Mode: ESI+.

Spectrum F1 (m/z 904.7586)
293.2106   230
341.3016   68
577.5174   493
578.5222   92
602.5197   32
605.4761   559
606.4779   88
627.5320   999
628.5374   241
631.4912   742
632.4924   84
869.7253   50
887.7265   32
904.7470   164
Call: Tentative composition C55H102NO8+.
Fragment ions: 869.7253: C55H97O7+ (loss of H2O + NH3); 631.4912: C39H67O6+; 627.5320: C41H71O4+; 605.4761: C37H65O6+; 577.5174: C37H69O4+; 293.2106: C18H29O3+

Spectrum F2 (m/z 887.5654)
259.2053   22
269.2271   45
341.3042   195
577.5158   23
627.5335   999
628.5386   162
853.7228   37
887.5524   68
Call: Likely formula C47H83O13P ([M+H]+, ion C47H84O13P+). Class: Glycerophospholipids. Confidence 0.96.
Fragment ions: 627.5335: C41H71O4+; 341.3042: C21H41O3+; 269.2271: C20H29+

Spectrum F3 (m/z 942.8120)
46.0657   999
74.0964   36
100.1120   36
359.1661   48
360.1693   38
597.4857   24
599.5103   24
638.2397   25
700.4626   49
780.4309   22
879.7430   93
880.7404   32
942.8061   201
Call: Unassigned.

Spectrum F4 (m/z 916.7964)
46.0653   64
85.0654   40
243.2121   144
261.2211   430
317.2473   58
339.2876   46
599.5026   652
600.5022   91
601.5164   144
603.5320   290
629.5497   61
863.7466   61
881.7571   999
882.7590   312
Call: The ion is C57H106NO7+. Class: Glycerolipids. Confidence 0.94.
Fragment ions: 881.7571: C57H101O6+ (loss of H2O + NH3); 863.7466: C57H99O5+ (loss of 2 H2O + NH3); 629.5497: C41H73O4+; 603.5320: C39H71O4+; 601.5164: C39H69O4+; 599.5026: C39H67O4+; 339.2876: C21H39O3+; 317.2473: C21H33O2+; 261.2211: C18H29O+; 85.0654: C5H9O+

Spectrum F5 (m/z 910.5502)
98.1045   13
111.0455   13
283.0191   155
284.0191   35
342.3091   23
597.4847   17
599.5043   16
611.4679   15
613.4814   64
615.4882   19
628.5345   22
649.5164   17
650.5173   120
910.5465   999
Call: No annotation.

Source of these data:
Organism or sample type: Homo sapiens
Acquired on: 6545 Q-TOF LC/MS
Dose: 30 uL injection
Dataset: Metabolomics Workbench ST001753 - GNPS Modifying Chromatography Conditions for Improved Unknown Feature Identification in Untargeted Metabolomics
Tags: GNPS
MassIVE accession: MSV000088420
